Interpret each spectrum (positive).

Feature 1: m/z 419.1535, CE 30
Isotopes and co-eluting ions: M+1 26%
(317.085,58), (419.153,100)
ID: Ion C16H28NaO11+, likely [M+Na]+ of C16H28O11; structure open. Class: Fatty Acyls. Confidence 0.99. It comes off at 5.9 min.
Peak formulas, by exact mass: m/z 317.085 C11H18NaO9+; m/z 419.153 C16H28NaO11+ (precursor)
Candidates for C16H28O11 [M+Na]+, with the chance of each: CCC(C)C(=O)OC1OC(COC2OCC(O)C(O)C2O)C(O)C(O)C1O: 0.14; 1-(3-Methylbutanoyl)-6-apiosylglucose, CC(C)CC(=O)OC1OC(COC2OCC(O)(CO)C2O)C(O)C(O)C1O: 0.06; not listed: 0.80

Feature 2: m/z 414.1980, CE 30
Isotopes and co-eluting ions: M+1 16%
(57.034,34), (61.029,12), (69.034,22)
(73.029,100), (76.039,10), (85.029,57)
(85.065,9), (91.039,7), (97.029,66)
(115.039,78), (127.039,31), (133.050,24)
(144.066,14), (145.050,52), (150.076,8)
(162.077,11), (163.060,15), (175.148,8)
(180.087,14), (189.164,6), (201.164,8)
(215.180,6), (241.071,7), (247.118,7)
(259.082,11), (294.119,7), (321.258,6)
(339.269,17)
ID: The ion is C16H32NO11+. Class: Fatty Acyls. Confidence 1.00. It comes off at 5.9 min.
Peak formulas, by exact mass: m/z 57.034 C3H5O+; m/z 61.029 C2H5O2+; m/z 69.034 C4H5O+; m/z 73.029 C3H5O2+; m/z 85.029 C4H5O2+; m/z 85.065 C5H9O+; m/z 91.039 C3H7O3+; m/z 97.029 C5H5O2+; m/z 115.039 C5H7O3+; m/z 127.039 C6H7O3+; m/z 133.050 C5H9O4+; m/z 145.050 C6H9O4+; m/z 150.076 C5H12NO4+; m/z 162.077 C6H12NO4+; m/z 163.060 C6H11O5+; m/z 175.148 C13H19+; m/z 180.087 C6H14NO5+; m/z 189.164 C14H21+; m/z 201.164 C15H21+; m/z 247.118 C11H19O6+; m/z 294.119 C11H20NO8+

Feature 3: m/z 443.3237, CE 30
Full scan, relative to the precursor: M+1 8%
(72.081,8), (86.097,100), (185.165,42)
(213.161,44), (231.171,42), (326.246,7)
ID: Ion C22H43N4O5+, likely [M+H]+ of C22H42N4O5; structure open. Class: Polypeptides. Confidence 0.98. It comes off at 6.0 min.
Peak formulas, by exact mass: m/z 72.081 C4H10N+; m/z 86.097 C5H12N+; m/z 185.165 C10H21N2O+; m/z 213.161 C11H21N2O2+; m/z 231.171 C11H23N2O3+
Candidates for C22H42N4O5 [M+H]+, with the chance of each: CC(C)CC(NC(=O)C(NC(=O)C(CC(C)C)NC(=O)C(N)C(C)C)C(C)C)C(=O)O: 0.11; not listed: 0.89

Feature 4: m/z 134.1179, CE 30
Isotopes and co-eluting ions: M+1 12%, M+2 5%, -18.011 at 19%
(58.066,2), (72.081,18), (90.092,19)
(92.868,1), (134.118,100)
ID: The ion is C6H16NO2+. Class: Organonitrogen compounds. Confidence 1.00. It comes off at 6.0 min.
Peak formulas, by exact mass: m/z 58.066 C3H8N+ (loss of C3H8O2); m/z 72.081 C4H10N+ (loss of C2H6O2); m/z 90.092 C4H12NO+ (loss of C2H4O); m/z 134.118 C6H16NO2+ (precursor)
Candidates, with the chance of each: bis(2-hydroxyethyl)-dimethylazanium, C[N+](C)(CCO)CCO as [M]+: 0.46; Ethyl diethanolamine, CCN(CCO)CCO as [M+H]+: 0.03; not listed: 0.51

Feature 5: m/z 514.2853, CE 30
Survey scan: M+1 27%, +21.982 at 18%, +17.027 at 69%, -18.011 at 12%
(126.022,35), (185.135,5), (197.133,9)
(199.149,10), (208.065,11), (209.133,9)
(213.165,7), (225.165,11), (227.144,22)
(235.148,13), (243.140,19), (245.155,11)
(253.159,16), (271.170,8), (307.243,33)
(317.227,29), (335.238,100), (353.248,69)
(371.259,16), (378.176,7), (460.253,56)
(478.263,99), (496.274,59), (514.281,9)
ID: The ion is C26H44NO7S+. Class: Steroids and steroid derivatives. Confidence 1.00. It comes off at 6.0 min.
Peak formulas, by exact mass: m/z 126.022 C2H8NO3S+; m/z 197.133 C15H17+; m/z 199.149 C15H19+; m/z 208.065 C7H14NO4S+; m/z 209.133 C16H17+; m/z 213.165 C16H21+; m/z 227.144 C16H19O+; m/z 245.155 C16H21O2+; m/z 253.159 C18H21O+; m/z 271.170 C18H23O2+; m/z 307.243 C23H31+; m/z 317.227 C24H29+; m/z 335.238 C24H31O+; m/z 353.248 C24H33O2+; m/z 371.259 C24H35O3+; m/z 460.253 C26H38NO4S+ (loss of 3 H2O); m/z 478.263 C26H40NO5S+ (loss of 2 H2O); m/z 496.274 C26H42NO6S+ (loss of H2O); m/z 514.281 C26H44NO7S+ (precursor)

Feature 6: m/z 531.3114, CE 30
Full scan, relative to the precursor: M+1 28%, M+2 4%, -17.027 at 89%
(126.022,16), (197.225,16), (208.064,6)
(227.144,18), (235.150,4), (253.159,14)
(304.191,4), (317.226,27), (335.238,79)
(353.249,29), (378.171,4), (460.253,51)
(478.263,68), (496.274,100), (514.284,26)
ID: Ion C26H47N2O7S+, likely [M+NH4]+ of C26H43NO7S; structure open. Class: Steroids and steroid derivatives. Confidence 0.91. It comes off at 6.0 min.
Peak formulas, by exact mass: m/z 126.022 C2H8NO3S+; m/z 208.064 C7H14NO4S+; m/z 227.144 C16H19O+; m/z 235.150 C18H19+; m/z 304.191 C18H26NO3+; m/z 460.253 C26H38NO4S+ (loss of H9NO3); m/z 478.263 C26H40NO5S+ (loss of 2 H2O + NH3); m/z 496.274 C26H42NO6S+ (loss of H2O + NH3); m/z 514.284 C26H44NO7S+ (loss of NH3)
Candidates for C26H43NO7S [M+NH4]+, with the chance of each: CC(CCC(=O)NCCS(=O)(=O)O)C1CCC2C3C(=O)C(O)C4CC(O)CCC4(C)C3CCC12C (in silico): 0.14; 7-oxo-taurodeoxycholate, CC(CCC(=O)NCCS(=O)(=O)O)C1CCC2C3C(=O)CC4CC(O)CCC4(C)C3CC(O)C12C: 0.14; not listed: 0.72

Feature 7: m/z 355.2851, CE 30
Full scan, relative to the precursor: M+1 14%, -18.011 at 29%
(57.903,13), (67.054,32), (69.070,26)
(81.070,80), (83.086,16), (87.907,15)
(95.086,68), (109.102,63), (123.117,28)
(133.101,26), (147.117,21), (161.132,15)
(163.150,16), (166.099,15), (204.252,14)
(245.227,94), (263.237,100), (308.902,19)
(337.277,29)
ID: Level 3: C21H38O4 | [M+H]+ | MG 18:2 or isomer. Class: monoacylglycerol. It comes off at 6.0 min.
Peak formulas, by exact mass: m/z 81.070 C6H9+; m/z 83.086 C6H11+; m/z 95.086 C7H11+; m/z 109.102 C8H13+; m/z 123.117 C9H15+; m/z 133.101 C10H13+; m/z 147.117 C11H15+; m/z 161.132 C12H17+; m/z 245.227 C18H29+; m/z 263.237 C18H31O+ (loss of C3H8O3)

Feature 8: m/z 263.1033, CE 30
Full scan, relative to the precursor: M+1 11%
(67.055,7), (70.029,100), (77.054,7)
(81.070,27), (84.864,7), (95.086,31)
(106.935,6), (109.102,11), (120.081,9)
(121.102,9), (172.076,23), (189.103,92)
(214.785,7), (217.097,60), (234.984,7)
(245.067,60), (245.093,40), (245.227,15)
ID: Ion C13H15N2O4+, likely [M+H]+ of C13H14N2O4; structure open. Class: Carboxylic acids and derivatives. Confidence 0.92. It comes off at 6.0 min.
Peak formulas, by exact mass: m/z 67.055 C5H7+; m/z 70.029 C3H4NO+; m/z 81.070 C6H9+; m/z 95.086 C7H11+; m/z 120.081 C8H10N+; m/z 121.102 C9H13+; m/z 172.076 C11H10NO+ (loss of C2H5NO3); m/z 189.103 C11H13N2O+ (loss of C2H2O3); m/z 217.097 C12H13N2O2+ (loss of CH2O2); m/z 245.093 C13H13N2O3+ (loss of H2O)
Candidates for C13H14N2O4 [M+H]+, with the chance of each: O=C(O)CC1NC(=O)C(Cc2ccccc2)NC1=O: 0.23; 2-(3-amino-2,5-dioxopyrrolidin-1-yl)-3-phenylpropanoic acid, NC1CC(=O)N(C(Cc2ccccc2)C(=O)O)C1=O: 0.04; 6-amino-3-benzyl-1,4-oxazocane-2,5,8-trione, NC1CC(=O)OC(=O)C(Cc2ccccc2)NC1=O: 0.04; 5-benzyl-1-methyl-3,6-dioxopiperazine-2-carboxylic acid, CN1C(=O)C(Cc2ccccc2)NC(=O)C1C(=O)O: 0.04; not listed: 0.65

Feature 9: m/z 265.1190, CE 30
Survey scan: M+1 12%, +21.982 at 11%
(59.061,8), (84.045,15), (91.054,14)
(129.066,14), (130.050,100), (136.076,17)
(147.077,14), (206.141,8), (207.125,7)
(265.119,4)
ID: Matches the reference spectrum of Phenylacetylglutamine. Formula C13H16N2O4, ion [M+H]+, structure c1cccc(CC(=O)NC(CCC(N)=O)C(=O)O)c1. Belongs to Carboxylic acids and derivatives. It comes off at 6.1 min.
Peak formulas, by exact mass: m/z 84.045 C4H6NO+; m/z 91.054 C7H7+ benzyl/tropylium; m/z 129.066 C5H9N2O2+; m/z 130.050 C5H8NO3+ from *C(CCC(N)=O)C(=O)O; m/z 136.076 C8H10NO+ from *NC(=O)Cc1ccccc1; m/z 147.077 C5H11N2O3+ from *NC(CCC(N)=O)C(=O)O; m/z 265.119 C13H17N2O4+ (precursor)

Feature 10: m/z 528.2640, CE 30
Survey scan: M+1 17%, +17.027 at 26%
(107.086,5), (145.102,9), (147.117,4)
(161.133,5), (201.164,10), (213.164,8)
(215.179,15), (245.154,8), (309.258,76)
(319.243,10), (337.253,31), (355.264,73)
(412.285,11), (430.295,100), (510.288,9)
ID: Ion C26H42NO8S+, likely [M+H]+ of C26H41NO8S; structure open. Class: Steroids and steroid derivatives. Confidence 0.99. It comes off at 6.1 min.
Peak formulas, by exact mass: m/z 107.086 C8H11+; m/z 145.102 C11H13+; m/z 147.117 C11H15+; m/z 161.133 C12H17+; m/z 201.164 C15H21+; m/z 213.164 C16H21+; m/z 215.179 C16H23+; m/z 245.154 C16H21O2+; m/z 309.258 C23H33+; m/z 319.243 C24H31+; m/z 337.253 C24H33O+; m/z 355.264 C24H35O2+; m/z 430.295 C26H40NO4+ (loss of H2O4S)
Candidates for C26H41NO8S [M+H]+, with the chance of each: CC(CCC(=O)NCC(=O)O)C1CCC2C3CCC4CC(OS(=O)(=O)O)CCC4(C)C3CC(=O)C12C (in silico): 0.22; not listed: 0.78

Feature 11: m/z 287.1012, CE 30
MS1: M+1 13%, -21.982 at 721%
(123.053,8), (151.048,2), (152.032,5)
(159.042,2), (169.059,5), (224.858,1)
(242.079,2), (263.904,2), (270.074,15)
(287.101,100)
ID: [M+Na]+ of Phenylacetylglutamine (C13H16N2O4); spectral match. NC(=O)CCC(NC(=O)Cc1ccccc1)C(=O)O. Compound class: Carboxylic acids and derivatives. It comes off at 6.1 min.
Peak formulas, by exact mass: m/z 123.053 C4H8N2NaO+; m/z 151.048 C5H8N2NaO2+; m/z 152.032 C5H7NNaO3+; m/z 169.059 C5H10N2NaO3+; m/z 270.074 C13H13NNaO4+ (loss of NH3); m/z 287.101 C13H16N2NaO4+ (precursor)

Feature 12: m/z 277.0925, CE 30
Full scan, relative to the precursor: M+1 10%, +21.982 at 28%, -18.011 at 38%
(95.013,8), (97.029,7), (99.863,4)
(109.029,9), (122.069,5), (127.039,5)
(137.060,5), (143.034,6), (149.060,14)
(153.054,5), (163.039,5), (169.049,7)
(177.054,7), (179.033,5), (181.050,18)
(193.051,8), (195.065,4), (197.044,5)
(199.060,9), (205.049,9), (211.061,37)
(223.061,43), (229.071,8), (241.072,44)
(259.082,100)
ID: The ion is C11H17O8+. Confidence 0.99. It comes off at 6.1 min.
Peak formulas, by exact mass: m/z 95.013 C5H3O2+; m/z 97.029 C5H5O2+; m/z 109.029 C6H5O2+; m/z 127.039 C6H7O3+; m/z 137.060 C8H9O2+; m/z 143.034 C6H7O4+; m/z 149.060 C9H9O2+; m/z 153.054 C8H9O3+; m/z 163.039 C9H7O3+; m/z 169.049 C8H9O4+; m/z 181.050 C9H9O4+ (loss of C2H8O4); m/z 193.051 C10H9O4+ (loss of CH8O4); m/z 195.065 C10H11O4+ (loss of CH6O4); m/z 199.060 C9H11O5+ (loss of C2H6O3); m/z 211.061 C10H11O5+ (loss of CH6O3); m/z 223.061 C11H11O5+ (loss of 3 H2O); m/z 229.071 C10H13O6+ (loss of CH4O2); m/z 241.072 C11H13O6+ (loss of 2 H2O); m/z 259.082 C11H15O7+ (loss of H2O)

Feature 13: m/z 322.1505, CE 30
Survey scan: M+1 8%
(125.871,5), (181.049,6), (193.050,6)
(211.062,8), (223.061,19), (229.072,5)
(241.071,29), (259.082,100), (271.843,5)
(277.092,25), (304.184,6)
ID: The ion is C13H24NO8+. Confidence 0.94. It comes off at 6.1 min.
Peak formulas, by exact mass: m/z 193.050 C10H9O4+; m/z 211.062 C10H11O5+; m/z 223.061 C11H11O5+ (loss of C2H13NO3); m/z 229.072 C10H13O6+ (loss of C3H11NO2); m/z 241.071 C11H13O6+ (loss of C2H11NO2); m/z 259.082 C11H15O7+ (loss of C2H9NO); m/z 277.092 C11H17O8+ (loss of C2H7N)

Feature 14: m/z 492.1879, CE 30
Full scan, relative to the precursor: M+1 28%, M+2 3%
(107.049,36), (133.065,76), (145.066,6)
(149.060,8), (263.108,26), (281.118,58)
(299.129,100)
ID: The ion is C24H30NO10+. Class: Lignan glycosides. Confidence 1.00. It comes off at 6.1 min.
Peak formulas, by exact mass: m/z 107.049 C7H7O+; m/z 133.065 C9H9O+; m/z 145.066 C10H9O+; m/z 149.060 C9H9O2+; m/z 263.108 C18H15O2+; m/z 281.118 C18H17O3+; m/z 299.129 C18H19O4+

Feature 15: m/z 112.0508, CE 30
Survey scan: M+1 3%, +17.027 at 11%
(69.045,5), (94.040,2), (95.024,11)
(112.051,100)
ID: The ion is C4H6N3O+. Class: Diazines. May be an in-source fragment. Confidence 1.00. It comes off at 6.1 min.
Peak formulas, by exact mass: m/z 69.045 C3H5N2+ (loss of HNCO); m/z 94.040 C4H4N3+ (loss of H2O); m/z 95.024 C4H3N2O+ (loss of NH3); m/z 112.051 C4H6N3O+ (precursor)

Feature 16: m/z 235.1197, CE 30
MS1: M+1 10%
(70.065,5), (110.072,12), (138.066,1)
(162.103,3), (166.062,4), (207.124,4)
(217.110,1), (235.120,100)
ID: Putatively Cyclo(his-pro) (C11H14N4O2, [M+H]+): O=C1NC(Cc2cnc[nH]2)C(=O)N2CCCC12. Compound class: Organic acids and derivatives > Carboxylic acids and derivatives. It comes off at 6.1 min.
Peak formulas, by exact mass: m/z 70.065 C4H8N+ pyrrolinium (proline/pyrrolidine immonium); m/z 110.072 C5H8N3+ histidine immonium; m/z 138.066 C6H8N3O+ (loss of C5H7NO); m/z 162.103 C9H12N3+ (loss of C2H3NO2); m/z 166.062 C7H8N3O2+ (loss of C4H7N); m/z 207.124 C10H15N4O+ (loss of CO); m/z 217.110 C11H13N4O+ (loss of H2O); m/z 235.120 C11H15N4O2+ (precursor)

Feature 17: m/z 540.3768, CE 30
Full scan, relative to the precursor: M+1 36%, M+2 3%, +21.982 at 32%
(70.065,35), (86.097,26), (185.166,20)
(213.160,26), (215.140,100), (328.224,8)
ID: Ion C27H50N5O6+, likely [M+H]+ of C27H49N5O6; structure open. Class: Polypeptides. Confidence 0.98. It comes off at 6.2 min.
Peak formulas, by exact mass: m/z 70.065 C4H8N+; m/z 86.097 C5H12N+; m/z 185.166 C10H21N2O+; m/z 213.160 C11H21N2O2+; m/z 215.140 C10H19N2O3+; m/z 328.224 C16H30N3O4+

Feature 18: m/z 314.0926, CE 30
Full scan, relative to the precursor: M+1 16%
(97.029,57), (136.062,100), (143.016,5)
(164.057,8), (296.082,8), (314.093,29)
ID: [M+H]+, C11H15N5O4S, CS(=O)CC1OC(n2cnc3c(N)ncnc32)C(O)C1O, 5'-Deoxy-5'-(methylsulfinyl)adenosine [level 2]. Compound class: Nucleosides, nucleotides, and analogues / 5'-deoxyribonucleosides. It comes off at 6.2 min.
Peak formulas, by exact mass: m/z 97.029 C5H5O2+; m/z 136.062 C5H6N5+ protonated adenine; m/z 143.016 C6H7O2S+; m/z 164.057 C6H6N5O+; m/z 314.093 C11H16N5O4S+ (precursor)

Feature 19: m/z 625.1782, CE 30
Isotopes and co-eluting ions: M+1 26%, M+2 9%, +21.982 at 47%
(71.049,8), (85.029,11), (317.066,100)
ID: The ion is C28H33O16+. Class: Flavonoids. Confidence 1.00. It comes off at 6.2 min.
Peak formulas, by exact mass: m/z 71.049 C4H7O+; m/z 85.029 C4H5O2+; m/z 317.066 C16H13O7+

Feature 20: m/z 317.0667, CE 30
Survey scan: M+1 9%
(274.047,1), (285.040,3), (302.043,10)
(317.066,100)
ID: The ion is C16H13O7+. Confidence 1.00. It comes off at 6.2 min.
Peak formulas, by exact mass: m/z 285.040 C15H9O6+ (loss of CH4O); m/z 302.043 C15H10O7+•; m/z 317.066 C16H13O7+ (precursor)

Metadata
Species: Homo sapiens
MS platform: Thermo Q Exactive Plus Orbitrap
Material: jejunum lumen supernatant
Time: time point 7
Method: HILIC, positive mode
This injection: factor: Time point 7
Project: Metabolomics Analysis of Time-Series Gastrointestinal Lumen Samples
